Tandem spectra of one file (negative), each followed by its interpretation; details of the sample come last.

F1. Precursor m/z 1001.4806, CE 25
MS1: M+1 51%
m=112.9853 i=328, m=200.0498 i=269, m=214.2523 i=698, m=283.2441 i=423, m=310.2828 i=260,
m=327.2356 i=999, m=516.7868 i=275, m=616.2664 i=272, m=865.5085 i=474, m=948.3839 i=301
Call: No annotation. RT = 6.1 min

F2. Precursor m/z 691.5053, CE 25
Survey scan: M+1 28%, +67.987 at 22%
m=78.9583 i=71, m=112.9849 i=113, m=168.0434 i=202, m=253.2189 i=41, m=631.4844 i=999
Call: SM 30:1;O2, C35H71N2O6P, [M+HCOO]-; sphingomyelin by its class-specific fragments. RT = 6.3 min.
Peak assignments: m/z 78.9583 O3P-; m/z 168.0434 C4H11NO4P-; m/z 253.2189 C16H29O2-; m/z 631.4844 C34H68N2O6P- loss of C2H4O2

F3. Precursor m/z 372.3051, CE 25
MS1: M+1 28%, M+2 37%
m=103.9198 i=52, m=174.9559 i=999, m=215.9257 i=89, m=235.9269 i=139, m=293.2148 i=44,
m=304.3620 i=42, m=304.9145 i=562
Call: Unknown. RT = 6.3 min

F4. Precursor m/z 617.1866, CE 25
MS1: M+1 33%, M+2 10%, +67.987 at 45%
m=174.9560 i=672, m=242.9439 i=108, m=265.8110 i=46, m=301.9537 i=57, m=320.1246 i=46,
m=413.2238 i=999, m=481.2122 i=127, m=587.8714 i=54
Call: Not annotated. RT = 6.3 min

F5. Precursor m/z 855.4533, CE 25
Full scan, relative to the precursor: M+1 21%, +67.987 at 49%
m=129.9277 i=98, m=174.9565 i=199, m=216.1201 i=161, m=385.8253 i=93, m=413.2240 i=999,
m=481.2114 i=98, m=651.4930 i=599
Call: Unassigned. RT = 6.4 min

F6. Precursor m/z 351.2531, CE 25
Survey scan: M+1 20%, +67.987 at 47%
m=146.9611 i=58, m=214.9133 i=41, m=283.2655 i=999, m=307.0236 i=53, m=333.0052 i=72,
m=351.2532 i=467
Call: Composition C19H36NaO4-; not identified further. Another ion of the same compound would help confirm this. RT = 6.4 min.
Peak assignments: m/z 283.2655 C18H35O2- loss of CHNaO2; m/z 351.2532 C19H36NaO4- (precursor)

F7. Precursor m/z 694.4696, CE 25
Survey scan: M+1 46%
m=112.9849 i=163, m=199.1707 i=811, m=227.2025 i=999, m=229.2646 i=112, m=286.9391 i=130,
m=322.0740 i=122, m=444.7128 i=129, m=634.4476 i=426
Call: Lipid: PC 12:0_14:0 (C34H68NO8P, [M+HCOO]-). RT = 6.5 min.
Peak assignments: m/z 199.1707 C12H23O2-; m/z 227.2025 C14H27O2-; m/z 634.4476 C33H65NO8P- loss of C2H4O2

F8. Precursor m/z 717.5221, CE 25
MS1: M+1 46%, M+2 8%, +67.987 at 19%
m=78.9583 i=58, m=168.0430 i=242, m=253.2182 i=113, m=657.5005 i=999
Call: Fragments are those of a sphingomyelin. Mass fits SM 32:2;O2, C37H73N2O6P, as [M+HCOO]-. Only the total of carbons and double bonds is known. RT = 6.5 min.
Peak assignments: m/z 168.0430 C4H11NO4P-; m/z 253.2182 C16H29O2-; m/z 657.5005 C36H70N2O6P- loss of C2H4O2

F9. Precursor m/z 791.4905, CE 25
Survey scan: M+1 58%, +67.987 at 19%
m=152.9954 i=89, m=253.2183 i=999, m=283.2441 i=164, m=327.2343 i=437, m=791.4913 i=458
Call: Lipid: PG 16:1_22:6 (C44H73O10P, [M-H]-). RT = 6.5 min.
Peak assignments: m/z 152.9954 C3H6O5P-; m/z 253.2183 C16H29O2-; m/z 283.2441 C21H31-; m/z 327.2343 C22H31O2-; m/z 791.4913 C44H72O10P- (precursor)

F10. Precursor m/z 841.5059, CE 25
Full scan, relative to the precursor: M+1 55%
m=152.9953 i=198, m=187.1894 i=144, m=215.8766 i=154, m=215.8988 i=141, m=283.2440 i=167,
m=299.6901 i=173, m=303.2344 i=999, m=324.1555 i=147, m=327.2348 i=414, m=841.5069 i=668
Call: Fragments are those of a phosphatidylglycerol (or its isomer BMP). Mass fits PG 20:4_22:6, C48H75O10P, as [M-H]-. RT = 6.6 min.
Peak assignments: m/z 283.2440 C21H31-; m/z 303.2344 C20H31O2-; m/z 327.2348 C22H31O2-; m/z 841.5069 C48H74O10P- (precursor)

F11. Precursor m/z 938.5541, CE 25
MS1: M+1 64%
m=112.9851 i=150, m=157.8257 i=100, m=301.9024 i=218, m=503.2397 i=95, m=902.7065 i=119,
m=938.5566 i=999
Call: Unknown. RT = 6.8 min

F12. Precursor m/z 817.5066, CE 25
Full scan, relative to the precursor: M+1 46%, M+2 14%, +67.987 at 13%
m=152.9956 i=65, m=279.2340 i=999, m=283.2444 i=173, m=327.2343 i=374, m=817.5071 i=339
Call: Lipid: PG 18:2_22:6 (C46H75O10P, [M-H]-). RT = 6.8 min.
Peak assignments: m/z 152.9956 C3H6O5P-; m/z 279.2340 C18H31O2-; m/z 283.2444 C21H31-; m/z 327.2343 C22H31O2-; m/z 817.5071 C46H74O10P- (precursor)

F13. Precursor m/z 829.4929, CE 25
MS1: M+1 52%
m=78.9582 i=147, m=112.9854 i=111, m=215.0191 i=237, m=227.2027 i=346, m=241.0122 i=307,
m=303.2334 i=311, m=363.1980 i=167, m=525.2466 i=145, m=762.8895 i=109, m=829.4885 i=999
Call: [M-H]- of PI 14:0_20:4, C43H75O13P (rule-based lipid annotation). RT = 6.9 min.
Peak assignments: m/z 227.2027 C14H27O2-; m/z 241.0122 C6H10O8P-; m/z 303.2334 C20H31O2-; m/z 363.1980 C24H27O3-; m/z 829.4885 C43H74O13P- (precursor)

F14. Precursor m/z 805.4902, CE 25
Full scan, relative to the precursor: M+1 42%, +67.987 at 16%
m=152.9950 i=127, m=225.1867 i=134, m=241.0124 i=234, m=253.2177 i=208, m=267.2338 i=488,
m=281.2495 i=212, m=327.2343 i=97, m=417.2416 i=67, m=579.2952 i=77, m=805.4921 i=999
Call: Fragments are those of a phosphatidylinositol. Mass fits PI 32:2, C41H75O13P, as [M-H]-. RT = 7.0 min.
Peak assignments: m/z 225.1867 C14H25O2-; m/z 241.0124 C6H10O8P-; m/z 253.2177 C16H29O2-; m/z 267.2338 C17H31O2-; m/z 281.2495 C18H33O2-; m/z 327.2343 C22H31O2-; m/z 417.2416 C21H38O6P-; m/z 579.2952 C27H48O11P-; m/z 805.4921 C41H74O13P- (precursor)

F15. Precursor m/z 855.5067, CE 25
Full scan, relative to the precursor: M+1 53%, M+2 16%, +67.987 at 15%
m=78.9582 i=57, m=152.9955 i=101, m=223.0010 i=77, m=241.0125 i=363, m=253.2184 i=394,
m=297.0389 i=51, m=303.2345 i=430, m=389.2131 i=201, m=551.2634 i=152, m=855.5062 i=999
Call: Head-group and chain ions give phosphatidylinositol: PI 16:1_20:4, C45H77O13P, [M-H]-. Chain lengths come from the fragments; sn-positions and double-bond positions are open. RT = 7.0 min.
Peak assignments: m/z 152.9955 C3H6O5P-; m/z 241.0125 C6H10O8P-; m/z 253.2184 C16H29O2-; m/z 297.0389 C9H14O9P-; m/z 303.2345 C20H31O2-; m/z 389.2131 C26H29O3-; m/z 551.2634 C25H44O11P-; m/z 855.5062 C45H76O13P- (precursor)

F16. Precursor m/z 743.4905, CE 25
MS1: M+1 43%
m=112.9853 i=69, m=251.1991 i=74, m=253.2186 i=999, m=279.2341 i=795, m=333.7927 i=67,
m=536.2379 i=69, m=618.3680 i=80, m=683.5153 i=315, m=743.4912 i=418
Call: Tentative composition C40H72O10P-. RT = 7.0 min.
Peak assignments: m/z 253.2186 C16H29O2-; m/z 279.2341 C18H31O2-; m/z 743.4912 C40H72O10P- (precursor)

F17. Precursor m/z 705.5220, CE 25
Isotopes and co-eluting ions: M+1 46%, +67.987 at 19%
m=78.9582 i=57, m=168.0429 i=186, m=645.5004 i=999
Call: sphingomyelin; SM 31:1;O2; C36H73N2O6P; [M+HCOO]-. RT = 7.1 min.
Peak assignments: m/z 168.0429 C4H11NO4P-; m/z 645.5004 C35H70N2O6P- loss of C2H4O2

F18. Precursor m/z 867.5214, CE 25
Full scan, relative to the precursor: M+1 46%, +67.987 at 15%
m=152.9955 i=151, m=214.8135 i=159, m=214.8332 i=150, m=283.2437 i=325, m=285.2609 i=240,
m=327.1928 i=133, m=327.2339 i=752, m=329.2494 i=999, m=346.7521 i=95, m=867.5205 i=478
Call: Lipid: PG 22:5_22:6 (C50H77O10P, [M-H]-). RT = 7.1 min.
Peak assignments: m/z 152.9955 C3H6O5P-; m/z 283.2437 C21H31-; m/z 327.2339 C22H31O2-; m/z 329.2494 C22H33O2-; m/z 867.5205 C50H76O10P- (precursor)

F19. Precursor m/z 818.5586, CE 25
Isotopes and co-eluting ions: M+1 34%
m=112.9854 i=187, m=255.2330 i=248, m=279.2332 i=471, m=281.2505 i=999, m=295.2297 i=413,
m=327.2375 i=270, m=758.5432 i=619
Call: [M+HCOO]- of PC 34:2;O, C42H80NO9P. RT = 7.1 min.
Peak assignments: m/z 255.2330 C16H31O2-; m/z 279.2332 C18H31O2-; m/z 281.2505 C18H33O2-; m/z 295.2297 C18H31O3-

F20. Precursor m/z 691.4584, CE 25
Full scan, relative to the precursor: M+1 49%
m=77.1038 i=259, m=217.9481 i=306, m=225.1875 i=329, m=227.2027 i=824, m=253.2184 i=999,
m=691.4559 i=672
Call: Ion C36H68O10P-, likely [M-H]- of C36H69O10P; structure open. Likely class: Glycerophospholipids. RT = 7.2 min.
Peak assignments: m/z 225.1875 C14H25O2-; m/z 227.2027 C14H27O2-; m/z 253.2184 C16H29O2-; m/z 691.4559 C36H68O10P- (precursor)

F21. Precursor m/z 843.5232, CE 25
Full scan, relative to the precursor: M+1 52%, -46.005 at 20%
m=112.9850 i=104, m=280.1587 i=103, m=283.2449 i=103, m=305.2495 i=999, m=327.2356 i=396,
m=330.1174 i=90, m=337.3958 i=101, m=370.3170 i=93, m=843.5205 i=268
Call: Composition C48H76O10P-; not identified further. Likely class: Glycerophospholipids. RT = 7.2 min.
Peak assignments: m/z 283.2449 C21H31-; m/z 305.2495 C20H33O2-; m/z 843.5205 C48H76O10P- (precursor)

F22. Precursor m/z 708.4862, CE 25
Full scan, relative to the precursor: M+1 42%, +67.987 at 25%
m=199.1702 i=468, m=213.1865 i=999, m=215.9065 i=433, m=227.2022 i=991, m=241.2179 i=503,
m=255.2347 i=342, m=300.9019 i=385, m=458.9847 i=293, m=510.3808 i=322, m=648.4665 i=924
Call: PC 27:0, C35H70NO8P, [M+HCOO]-; phosphatidylcholine by its class-specific fragments. RT = 7.2 min.
Peak assignments: m/z 199.1702 C12H23O2-; m/z 213.1865 C13H25O2-; m/z 227.2022 C14H27O2-; m/z 241.2179 C15H29O2-; m/z 255.2347 C16H31O2-; m/z 510.3808 C29H52NO6-

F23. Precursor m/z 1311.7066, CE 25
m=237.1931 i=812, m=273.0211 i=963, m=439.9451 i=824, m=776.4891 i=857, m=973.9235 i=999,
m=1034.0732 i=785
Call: Unassigned. RT = 7.3 min

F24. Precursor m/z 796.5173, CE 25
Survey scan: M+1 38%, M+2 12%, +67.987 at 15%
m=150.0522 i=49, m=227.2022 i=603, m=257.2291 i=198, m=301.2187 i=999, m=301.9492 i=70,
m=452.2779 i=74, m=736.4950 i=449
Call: phosphatidylcholine; PC 14:0_20:5; C42H74NO8P; [M+HCOO]-. RT = 7.3 min.
Peak assignments: m/z 227.2022 C14H27O2-; m/z 257.2291 C19H29-; m/z 301.2187 C20H29O2-; m/z 736.4950 C41H71NO8P- loss of C2H4O2

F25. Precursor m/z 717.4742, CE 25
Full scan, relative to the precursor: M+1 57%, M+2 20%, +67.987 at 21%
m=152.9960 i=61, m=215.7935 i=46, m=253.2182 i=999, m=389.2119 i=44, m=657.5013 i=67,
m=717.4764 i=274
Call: Lipid: PG 16:1_16:1 (C38H71O10P, [M-H]-). Chain lengths come from the fragments; sn-positions and double-bond positions are open. RT = 7.3 min.
Peak assignments: m/z 152.9960 C3H6O5P-; m/z 253.2182 C16H29O2-; m/z 389.2119 C19H34O6P-; m/z 717.4764 C38H70O10P- (precursor)

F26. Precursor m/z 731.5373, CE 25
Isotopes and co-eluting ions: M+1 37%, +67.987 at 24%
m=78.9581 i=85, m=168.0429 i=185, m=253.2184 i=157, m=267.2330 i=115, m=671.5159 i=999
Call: Fragments are those of a sphingomyelin. Mass fits SM 33:2;O2, C38H75N2O6P, as [M+HCOO]-. RT = 7.3 min.
Peak assignments: m/z 168.0429 C4H11NO4P-; m/z 253.2184 C16H29O2-; m/z 267.2330 C17H31O2-; m/z 671.5159 C37H72N2O6P- loss of C2H4O2

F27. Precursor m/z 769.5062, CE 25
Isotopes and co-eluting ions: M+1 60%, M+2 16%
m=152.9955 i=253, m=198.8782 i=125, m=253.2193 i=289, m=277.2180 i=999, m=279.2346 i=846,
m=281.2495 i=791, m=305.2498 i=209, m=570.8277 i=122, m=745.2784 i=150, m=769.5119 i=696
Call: Level 3: PG 36:4 | C42H75O10P | [M-H]-. RT = 7.4 min.
Peak assignments: m/z 152.9955 C3H6O5P-; m/z 277.2180 C18H29O2-; m/z 279.2346 C18H31O2-; m/z 281.2495 C18H33O2-; m/z 305.2498 C20H33O2-; m/z 769.5119 C42H74O10P- (precursor)

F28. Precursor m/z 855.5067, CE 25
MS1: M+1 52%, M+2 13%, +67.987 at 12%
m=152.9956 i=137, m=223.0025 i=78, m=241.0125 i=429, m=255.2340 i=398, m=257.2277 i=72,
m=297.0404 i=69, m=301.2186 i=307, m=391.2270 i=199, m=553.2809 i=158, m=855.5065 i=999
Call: Head-group and chain ions give phosphatidylinositol: PI 16:0_20:5, C45H77O13P, [M-H]-. Double-bond positions are not determined. RT = 7.4 min.
Peak assignments: m/z 152.9956 C3H6O5P-; m/z 223.0025 C6H8O7P-; m/z 241.0125 C6H10O8P-; m/z 255.2340 C16H31O2-; m/z 257.2277 C19H29-; m/z 301.2186 C20H29O2-; m/z 391.2270 C19H36O6P-; m/z 553.2809 C25H46O11P-; m/z 855.5065 C45H76O13P- (precursor)

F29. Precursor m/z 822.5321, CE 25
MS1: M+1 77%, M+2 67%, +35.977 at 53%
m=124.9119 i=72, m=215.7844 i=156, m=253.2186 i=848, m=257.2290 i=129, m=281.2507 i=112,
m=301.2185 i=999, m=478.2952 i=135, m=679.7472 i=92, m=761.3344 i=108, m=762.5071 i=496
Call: PC 16:1_20:5, C44H76NO8P, [M+HCOO]-; phosphatidylcholine by its class-specific fragments. RT = 7.4 min.
Peak assignments: m/z 253.2186 C16H29O2-; m/z 257.2290 C19H29-; m/z 301.2185 C20H29O2-; m/z 478.2952 C23H45NO7P-

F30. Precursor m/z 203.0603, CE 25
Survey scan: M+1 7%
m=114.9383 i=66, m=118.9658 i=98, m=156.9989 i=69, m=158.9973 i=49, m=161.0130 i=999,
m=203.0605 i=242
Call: Unknown. RT = 7.5 min

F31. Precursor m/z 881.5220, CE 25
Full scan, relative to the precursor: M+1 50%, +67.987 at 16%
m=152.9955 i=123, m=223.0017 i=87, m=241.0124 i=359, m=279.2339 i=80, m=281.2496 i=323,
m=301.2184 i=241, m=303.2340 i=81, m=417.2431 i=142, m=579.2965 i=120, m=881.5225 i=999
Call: Head-group and chain ions give phosphatidylinositol: PI 18:1_20:5, C47H79O13P, [M-H]-. RT = 7.5 min.
Peak assignments: m/z 152.9955 C3H6O5P-; m/z 223.0017 C6H8O7P-; m/z 241.0124 C6H10O8P-; m/z 279.2339 C18H31O2-; m/z 281.2496 C18H33O2-; m/z 301.2184 C20H29O2-; m/z 303.2340 C20H31O2-; m/z 417.2431 C21H38O6P-; m/z 579.2965 C27H48O11P-; m/z 881.5225 C47H78O13P- (precursor)

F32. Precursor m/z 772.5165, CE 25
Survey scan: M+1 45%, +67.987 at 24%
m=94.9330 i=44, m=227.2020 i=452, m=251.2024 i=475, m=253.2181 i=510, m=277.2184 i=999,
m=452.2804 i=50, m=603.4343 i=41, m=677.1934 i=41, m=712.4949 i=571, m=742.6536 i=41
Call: [M+HCOO]- of PC 32:3, C40H74NO8P (rule-based lipid annotation). RT = 7.5 min.
Peak assignments: m/z 227.2020 C14H27O2-; m/z 251.2024 C16H27O2-; m/z 253.2181 C16H29O2-; m/z 277.2184 C18H29O2-; m/z 452.2804 C21H43NO7P-; m/z 712.4949 C39H71NO8P- loss of C2H4O2

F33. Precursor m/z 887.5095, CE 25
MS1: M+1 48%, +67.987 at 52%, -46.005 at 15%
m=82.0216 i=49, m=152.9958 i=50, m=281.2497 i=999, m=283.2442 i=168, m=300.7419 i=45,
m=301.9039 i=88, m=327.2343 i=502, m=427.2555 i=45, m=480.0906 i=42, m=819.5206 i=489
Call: No confident match or formula. RT = 7.5 min

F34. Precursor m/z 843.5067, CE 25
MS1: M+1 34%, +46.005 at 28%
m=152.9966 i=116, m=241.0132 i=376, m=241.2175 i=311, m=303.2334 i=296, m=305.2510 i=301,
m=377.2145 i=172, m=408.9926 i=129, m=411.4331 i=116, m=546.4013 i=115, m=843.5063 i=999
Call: Head-group and chain ions give phosphatidylinositol: PI 15:0_20:4, C44H77O13P, [M-H]-. RT = 7.5 min.
Peak assignments: m/z 152.9966 C3H6O5P-; m/z 241.0132 C6H10O8P-; m/z 241.2175 C15H29O2-; m/z 303.2334 C20H31O2-; m/z 377.2145 C25H29O3-; m/z 843.5063 C44H76O13P- (precursor)

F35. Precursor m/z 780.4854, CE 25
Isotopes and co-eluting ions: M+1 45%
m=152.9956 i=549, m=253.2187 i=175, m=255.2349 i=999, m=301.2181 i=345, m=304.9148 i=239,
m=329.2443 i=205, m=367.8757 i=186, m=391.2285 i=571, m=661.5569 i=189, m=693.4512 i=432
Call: phosphatidylserine; PS 16:0_20:5; C42H72NO10P; [M-H]-. RT = 7.5 min.
Peak assignments: m/z 152.9956 C3H6O5P-; m/z 253.2187 C16H29O2-; m/z 301.2181 C20H29O2-; m/z 391.2285 C26H31O3-; m/z 693.4512 C39H66O8P- loss of C3H5NO2

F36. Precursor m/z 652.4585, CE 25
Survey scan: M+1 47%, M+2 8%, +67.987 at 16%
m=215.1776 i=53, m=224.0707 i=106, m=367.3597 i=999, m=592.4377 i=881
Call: Lipid: LPC 24:0 (C32H66NO7P, [M+HCOO]-). RT = 7.6 min.
Peak assignments: m/z 224.0707 C7H15NO5P-; m/z 367.3597 C24H47O2-; m/z 592.4377 C31H63NO7P- loss of C2H4O2

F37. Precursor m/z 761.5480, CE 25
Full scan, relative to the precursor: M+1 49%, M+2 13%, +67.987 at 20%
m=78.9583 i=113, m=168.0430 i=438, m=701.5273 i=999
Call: Ion C40H78N2O9P-, likely [M+HCOO]- of C39H77N2O7P; structure open. Likely class: Sphingolipids. RT = 7.6 min.
Peak assignments: m/z 168.0430 C4H11NO4P-; m/z 701.5273 C38H74N2O7P- loss of C2H4O2

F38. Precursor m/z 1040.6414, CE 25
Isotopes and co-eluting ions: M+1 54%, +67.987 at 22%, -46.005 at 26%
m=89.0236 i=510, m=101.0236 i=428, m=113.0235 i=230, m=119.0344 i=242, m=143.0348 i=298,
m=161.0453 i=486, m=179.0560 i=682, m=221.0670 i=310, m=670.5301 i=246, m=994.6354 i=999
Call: Composition C51H94NO20-; not identified further. RT = 7.6 min.
Peak assignments: m/z 143.0348 C6H7O4-; m/z 161.0453 C6H9O5-; m/z 179.0560 C6H11O6-; m/z 221.0670 C8H13O7-; m/z 670.5301 C38H72NO8-; m/z 994.6354 C50H92NO18- loss of CH2O2

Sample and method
Organism: Homo sapiens
Mass spectrometer: ABI Sciex 6600 TripleTOF
This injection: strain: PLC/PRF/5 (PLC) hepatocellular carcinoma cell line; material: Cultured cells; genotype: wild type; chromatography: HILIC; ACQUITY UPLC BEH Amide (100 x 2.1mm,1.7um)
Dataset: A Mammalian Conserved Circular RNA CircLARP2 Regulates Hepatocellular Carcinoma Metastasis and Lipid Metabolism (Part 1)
